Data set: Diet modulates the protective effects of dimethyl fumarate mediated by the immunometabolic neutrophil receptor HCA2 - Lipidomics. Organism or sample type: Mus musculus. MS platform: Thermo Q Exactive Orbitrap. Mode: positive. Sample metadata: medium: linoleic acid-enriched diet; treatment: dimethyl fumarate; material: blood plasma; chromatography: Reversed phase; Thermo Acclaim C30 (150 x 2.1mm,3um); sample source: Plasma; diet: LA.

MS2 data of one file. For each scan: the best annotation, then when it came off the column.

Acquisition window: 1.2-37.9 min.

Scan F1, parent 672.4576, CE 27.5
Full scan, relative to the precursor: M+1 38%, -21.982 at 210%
m/z 672.459[5] "C34H68NNaO8P+ precursor", 613.386[11] "C31H59NaO8P+ loss of C3H9N", 489.393[32], 467.411[29], 385.176[3], 211.206[3], 183.175[4], 146.982[100] "C2H5NaO4P+", 109.102[3], 95.086[4], 86.097[25] "C5H12N+", 85.101[3], 71.086[3], 57.070[3].
Scan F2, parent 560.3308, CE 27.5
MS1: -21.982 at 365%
m/z 501.259[38] "C23H43NaO8P+ loss of C3H9N", 377.269[15], 287.727[8], 184.074[94], 146.983[12] "C2H5NaO4P+", 132.121[10], 116.843[8], 104.107[100] "C5H14NO+", 91.953[13], 86.097[14] "C5H12N+".
Scan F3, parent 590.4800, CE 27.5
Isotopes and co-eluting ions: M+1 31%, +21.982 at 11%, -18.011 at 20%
m/z 587.188[4], 572.471[16] "C33H66NO4S+ loss of H2O", 401.983[4], 366.269[47] "C18H40NO4S+", 352.254[61] "C17H38NO4S+", 348.258[100] "C18H38NO3S+", 334.242[83] "C17H36NO3S+", 266.285[4], 206.974[4], 196.159[4], 124.007[44] "C2H6NO3S+", 109.101[6] "C8H13+", 97.102[4], 95.086[11] "C7H11+", 91.952[13], 83.086[6], 81.070[7] "C6H9+", 69.070[4], 57.070[7].
Scan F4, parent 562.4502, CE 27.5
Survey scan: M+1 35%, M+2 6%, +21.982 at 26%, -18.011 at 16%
m/z 544.440[17] "C31H62NO4S+ loss of H2O", 352.252[30] "C17H38NO4S+", 338.237[58] "C16H36NO4S+", 334.244[40] "C17H36NO3S+", 320.227[100] "C16H34NO3S+", 242.014[7], 223.775[9], 124.007[46] "C2H6NO3S+", 113.919[7], 94.894[10], 91.951[36].
Scan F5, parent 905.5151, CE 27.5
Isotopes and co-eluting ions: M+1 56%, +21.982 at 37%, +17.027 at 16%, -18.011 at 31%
m/z 751.319[6], 717.266[7], 645.483[20], 623.500[9], 283.020[100], 248.952[6], 181.174[5], 97.027[5] "C3H6NaO2+", 97.001[6], 95.086[6] "C7H11+", 91.954[12], 91.948[11], 66.890[5].
Scan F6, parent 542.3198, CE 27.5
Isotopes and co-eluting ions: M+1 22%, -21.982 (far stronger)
m/z 542.325[6] "C26H50NNaO7P+ precursor", 483.250[37] "C23H41NaO7P+ loss of C3H9N", 359.257[7], 337.275[35], 184.074[4], 146.982[100] "C2H5NaO4P+", 104.107[11] "C5H14NO+", 95.086[2], 86.097[26] "C5H12N+", 81.070[3].
Scan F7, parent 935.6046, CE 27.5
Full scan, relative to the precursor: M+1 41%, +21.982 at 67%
m/z 468.310[70], 450.299[17], 258.111[3], 184.074[100] "C5H15NO4P+", 133.086[4], 104.107[91] "C5H14NO+", 89.060[5] "C4H9O2+", 86.097[6] "C5H12N+".
Scan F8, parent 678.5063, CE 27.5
m/z 187.082[3], 186.078[20], 185.078[22], 184.074[100] "C5H15NO4P+", 86.097[4] "C5H12N+".
Scan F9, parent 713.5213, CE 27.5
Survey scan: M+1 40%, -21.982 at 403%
m/z 654.449[48] "C34H66NNaO7P+ loss of C3H9N", 537.119[6], 530.456[100], 340.389[6], 237.234[6] "C15H29N2+", 143.971[5], 104.025[5], 96.993[5], 91.955[11], 91.949[12], 86.097[18] "C5H12N+", 58.939[8].
Scan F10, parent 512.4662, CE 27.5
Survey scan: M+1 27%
m/z 512.470[55] "C31H62NO4+ precursor", 507.453[6], 303.676[5], 257.047[5], 153.112[4], 91.950[17], 89.060[4], 85.029[100] "C4H5O2+", 60.081[13] "C3H10N+", 57.009[3].
Scan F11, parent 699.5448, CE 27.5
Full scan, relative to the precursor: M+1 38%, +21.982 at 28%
m/z 352.964[5], 222.262[5], 184.074[100] "C5H15NO4P+", 91.950[14], 81.113[4], 76.048[5].
Scan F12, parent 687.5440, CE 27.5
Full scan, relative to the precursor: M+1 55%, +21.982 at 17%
m/z 438.720[4], 184.074[100] "C5H15NO4P+", 91.954[6], 86.096[4], 56.963[2], 50.028[3].
Scan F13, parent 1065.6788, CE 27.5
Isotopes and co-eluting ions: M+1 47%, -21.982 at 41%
m/z 583.655[16], 544.339[32], 518.322[14], 511.279[36], 485.266[67], 146.983[13] "C2H5NaO4P+", 141.012[12], 119.021[13] "C4H4N2NaO+", 104.914[13], 104.107[100] "C5H14NO+", 91.955[29], 91.949[27], 89.061[17].
Scan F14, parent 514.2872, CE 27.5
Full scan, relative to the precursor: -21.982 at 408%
m/z 455.217[54] "C21H37NaO7P+ loss of C3H9N", 309.243[10], 268.241[6], 184.074[44], 146.982[18] "C2H5NaO4P+", 104.107[100] "C5H14NO+", 91.951[24], 88.875[7], 86.097[11] "C5H12N+".
Scan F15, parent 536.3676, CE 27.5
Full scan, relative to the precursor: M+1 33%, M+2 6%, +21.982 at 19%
m/z 536.373[10] "C27H55NO7P+ precursor", 518.363[7] "C27H53NO6P+ loss of H2O", 353.306[2], 184.074[100] "C5H15NO4P+", 104.107[83] "C5H14NO+", 86.097[9] "C5H12N+", 60.081[3].
Scan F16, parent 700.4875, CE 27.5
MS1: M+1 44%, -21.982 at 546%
m/z 700.488[5] "C36H72NNaO8P+ precursor", 641.423[7] "C33H63NaO8P+ loss of C3H9N", 517.485[4], 517.413[22], 516.468[5], 515.463[5] "C31H64O3P+ loss of C5H8NNaO5", 495.442[28], 211.207[5] "C14H27O+", 188.009[2], 184.075[4], 146.982[100] "C2H5NaO4P+", 109.102[3], 95.086[3], 91.953[3], 86.097[32] "C5H12N+", 85.101[3], 71.086[4], 57.070[3].
Scan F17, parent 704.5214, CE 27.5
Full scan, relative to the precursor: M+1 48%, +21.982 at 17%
m/z 184.074[100] "C5H15NO4P+", 86.097[4].
Scan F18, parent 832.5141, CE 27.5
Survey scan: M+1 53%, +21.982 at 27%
m/z 711.898[25], 673.162[22], 670.639[22], 647.505[40], 361.275[73] "C23H37O3+", 203.180[49] "C15H23+", 184.074[100], 133.102[53] "C10H13+", 119.086[63] "C9H11+", 117.071[22] "C9H9+", 107.086[38] "C8H11+", 105.070[41] "C8H9+", 95.086[60] "C7H11+", 93.070[33] "C7H9+", 91.954[34], 91.948[39], 91.055[50] "C7H7+", 89.060[24], 81.070[54] "C6H9+", 79.055[41] "C6H7+", 69.070[26] "C5H9+", 67.055[49] "C5H7+".
Scan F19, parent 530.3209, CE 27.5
m/z 512.314[8] "C27H47NO6P+ loss of H2O", 503.366[3], 184.074[100] "C5H15NO4P+", 183.131[3], 145.999[4], 104.107[86] "C5H14NO+", 91.949[8], 86.097[13] "C5H12N+", 58.027[2], 53.023[3], 53.014[3].
Scan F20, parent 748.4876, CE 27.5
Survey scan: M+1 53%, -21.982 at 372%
m/z 703.417[20], 597.000[21], 565.422[100], 509.733[21], 309.279[29], 184.074[98], 183.023[17], 152.114[17], 146.982[89] "C2H5NaO4P+", 121.126[17], 91.954[50], 91.948[35], 89.060[35], 86.097[40] "C5H12N+".
Scan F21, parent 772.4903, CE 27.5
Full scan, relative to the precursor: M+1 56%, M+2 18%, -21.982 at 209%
m/z 589.422[22], 377.928[3], 353.045[3], 341.739[3], 329.680[4], 320.145[4], 184.074[100], 146.982[16] "C2H5NaO4P+", 133.087[4], 91.954[7], 91.949[6], 89.060[5], 86.097[10] "C5H12N+".
Scan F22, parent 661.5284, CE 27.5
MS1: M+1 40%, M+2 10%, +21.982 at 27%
m/z 184.074[100] "C5H15NO4P+", 86.097[4] "C5H12N+".
Scan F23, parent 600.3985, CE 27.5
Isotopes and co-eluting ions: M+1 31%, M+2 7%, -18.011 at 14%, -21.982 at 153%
m/z 600.399[4] "C30H60NNaO7P+ precursor", 541.329[75] "C27H51NaO7P+ loss of C3H9N", 395.354[6] "C25H47O3+", 146.982[22] "C2H5NaO4P+", 104.107[100] "C5H14NO+", 91.951[2], 86.097[18] "C5H12N+".
Scan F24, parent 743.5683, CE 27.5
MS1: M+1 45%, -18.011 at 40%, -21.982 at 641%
m/z 684.501[24] "C36H72NNaO7P+ loss of C3H9N", 567.163[14], 560.504[87], 384.951[12], 307.813[10], 184.074[100], 146.983[19] "C2H5NaO4P+", 107.853[10], 102.989[11], 91.955[46], 91.948[49], 86.097[34] "C5H12N+", 72.886[10].

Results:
F1 (672.4576): The ion is C34H68NNaO8P+. tR 5.9 min.
F2 (560.3308): The ion is C26H52NNaO8P+. This ion alone may not settle the call. tR 1.7 min.
F3 (590.4800): C33H67NO5S, [M+H]+: CCCCCCCCCCCCCCCC(O)C(CS(=O)(=O)O)NC(=O)CCCCCCCCCCCCCC or an isomer (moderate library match). Chain, branch and double-bond positions are not determined. tR 7.5 min.
F4 (562.4502): Ion C31H64NO5S+, likely [M+H]+ of C31H63NO5S; structure open. tR 6.2 min.
Candidates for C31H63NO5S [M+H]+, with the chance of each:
- 3-hydroxy-2-(tetradecanoylamino)heptadecane-1-sulfonic acid, CCCCCCCCCCCCCCC(O)C(CS(=O)(=O)O)NC(=O)CCCCCCCCCCCCC (25%)
- 3-hydroxy-2-(pentadecanoylamino)hexadecane-1-sulfonic acid, CCCCCCCCCCCCCCC(=O)NC(CS(=O)(=O)O)C(O)CCCCCCCCCCCCC (16%)
- none of these (59%)
F5 (905.5151): [M+Na]+ of PI 38:6, C47H79O13P. tR 7.6 min.
F6 (542.3198): The ion is C26H50NNaO7P+. tR 2.5 min.
F7 (935.6046): The ion is C44H93N2O14P2+. tR 2.3 min.
F8 (678.5063): [M+H]+ of PC 28:0, C36H72NO8P; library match, given at the level the spectrum supports. Only the total of carbons and double bonds is known. tR 6.9 min.
F9 (713.5213): [M+Na]+ of SM 32:1;O3, C37H75N2O7P. tR 6.5 min.
F10 (512.4662): The ion is C31H62NO4+. Class: Fatty Acyls. tR 7.0 min.
F11 (699.5448): sphingomyelin; SM 34:3;O2; C39H75N2O6P; [M+H]+. tR 6.4 min.
F12 (687.5440): SM 33:2;O2, C38H75N2O6P, [M+H]+; sphingomyelin by its class-specific fragments. tR 6.6 min.
F13 (1065.6788): [2M+Na]+ of LPC 18:1, C26H52NO7P. This ion alone may not settle the call. tR 3.6 min.
F14 (514.2872): [M+Na]+ of LPC 16:2, C24H46NO7P. tR 2.2 min.
F15 (536.3676): Ion C27H55NO7P+, likely [M+H]+ of C27H54NO7P; structure open. tR 3.8 min.
Candidates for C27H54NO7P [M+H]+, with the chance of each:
- CCCCCCC1CC1CCCCCCCCCC(=O)OCC(O)COP(=O)([O-])OCC[N+](C)(C)C (13%)
- none of these (87%)
F16 (700.4875): [M+Na]+ of PC 28:0, C36H72NO8P. tR 6.9 min.
F17 (704.5214): Ion C38H75NO8P+, likely [M+H]+ of C38H74NO8P; structure open. tR 7.0 min.
F18 (832.5141): PS 40:8, C46H74NO10P, [M+H]+; phosphatidylserine by its class-specific fragments. tR 6.8 min.
F19 (530.3209): [M+H]+ of LPC 19:4, C27H48NO7P (rule-based lipid annotation). tR 2.4 min.
F20 (748.4876): The ion is C40H72NNaO8P+. tR 6.0 min.
F21 (772.4903): The ion is C42H72NNaO8P+. This ion alone may not settle the call. tR 5.8 min.
F22 (661.5284): Ion C36H74N2O6P+, likely [M+H]+ of C36H73N2O6P; structure open. tR 6.3 min.
F23 (600.3985): Ion C30H60NNaO7P+, likely [M+Na]+ of C30H60NO7P; structure open. tR 4.8 min.
F24 (743.5683): The ion is C39H81N2NaO7P+. tR 7.8 min.
